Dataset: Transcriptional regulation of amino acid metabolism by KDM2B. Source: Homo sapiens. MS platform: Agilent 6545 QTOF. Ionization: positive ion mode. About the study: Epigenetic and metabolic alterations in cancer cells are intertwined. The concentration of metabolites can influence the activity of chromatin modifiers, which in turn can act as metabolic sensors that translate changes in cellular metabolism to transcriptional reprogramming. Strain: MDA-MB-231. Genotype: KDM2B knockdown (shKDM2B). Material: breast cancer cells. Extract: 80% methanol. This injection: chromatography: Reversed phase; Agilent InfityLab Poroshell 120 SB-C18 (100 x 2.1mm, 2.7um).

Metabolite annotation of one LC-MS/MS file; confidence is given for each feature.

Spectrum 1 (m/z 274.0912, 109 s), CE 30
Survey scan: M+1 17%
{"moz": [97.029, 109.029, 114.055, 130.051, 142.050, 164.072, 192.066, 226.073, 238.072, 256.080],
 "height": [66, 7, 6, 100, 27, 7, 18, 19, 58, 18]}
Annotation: Composition C11H16NO7+; not identified further. Likely class: Carboxylic acids and derivatives.
Ranked candidates for C11H17NO8 [M+H-H2O]+: N-Fructosyl pyroglutamate, O=C(O)C1CCC(=O)N1CC1(O)OC(CO)C(O)C1O, p=0.12; O=C(O)C1CCC(=O)N1CC1(O)OCC(O)C(O)C1O, p=0.07; O=C(CN1C(=O)CCC1C(=O)O)C(O)C(O)C(O)CO, p=0.04; none of these, p=0.77
Assigned peaks: 238.072: C11H12NO5+ loss of 2 H2O; 192.066: C10H10NO3+ loss of CH6O4; 164.072: C9H10NO2+ loss of C2H6O5; 142.050: C6H8NO3+ loss of C5H8O4; 130.051: C5H8NO3+ loss of C6H8O4; 114.055: C5H8NO2+ loss of C6H8O5; 109.029: C6H5O2+ loss of C5H11NO5; 97.029: C5H5O2+ loss of C6H11NO5

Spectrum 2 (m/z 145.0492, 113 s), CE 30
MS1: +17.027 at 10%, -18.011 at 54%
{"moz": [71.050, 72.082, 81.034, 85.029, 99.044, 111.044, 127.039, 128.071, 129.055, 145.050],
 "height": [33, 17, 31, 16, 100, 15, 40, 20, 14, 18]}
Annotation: Composition C6H9O4+; not identified further.
Assigned peaks: 145.050: C6H9O4+ (precursor); 127.039: C6H7O3+ loss of H2O; 99.044: C5H7O2+ loss of CH2O2; 85.029: C4H5O2+ loss of C2H4O2; 81.034: C5H5O+ loss of CH2O2 + H2O; 71.050: C4H7O+ loss of C2H2O3

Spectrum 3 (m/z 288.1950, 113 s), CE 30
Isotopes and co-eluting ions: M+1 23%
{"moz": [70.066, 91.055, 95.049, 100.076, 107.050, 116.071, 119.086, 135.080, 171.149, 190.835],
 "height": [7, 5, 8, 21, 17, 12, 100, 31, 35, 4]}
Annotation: Composition C18H26NO2+; not identified further. Likely class: Benzene and substituted derivatives.
Assigned peaks: 135.080: C9H11O+ loss of C9H15NO; 119.086: C9H11+ loss of C9H15NO2; 107.050: C7H7O+ loss of C11H19NO; 95.049: C6H7O+ loss of C12H19NO; 91.055: C7H7+ loss of C11H19NO2

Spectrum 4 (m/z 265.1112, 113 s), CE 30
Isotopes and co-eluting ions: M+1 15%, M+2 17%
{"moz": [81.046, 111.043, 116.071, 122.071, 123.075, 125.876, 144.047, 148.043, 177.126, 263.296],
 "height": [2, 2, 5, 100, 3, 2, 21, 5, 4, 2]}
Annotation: Composition C12H17N4OS+; not identified further. Likely class: Diazines.
Assigned peaks: 122.071: C6H8N3+ loss of C6H9NOS

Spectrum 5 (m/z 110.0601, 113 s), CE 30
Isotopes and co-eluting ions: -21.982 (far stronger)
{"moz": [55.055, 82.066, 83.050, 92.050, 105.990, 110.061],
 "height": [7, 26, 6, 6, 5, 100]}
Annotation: Composition C6H8NO+; not identified further.
Assigned peaks: 110.061: C6H8NO+ (precursor); 92.050: C6H6N+ loss of H2O; 83.050: C5H7O+ loss of HCN; 82.066: C5H8N+ loss of CO; 55.055: C4H7+ loss of C2HNO
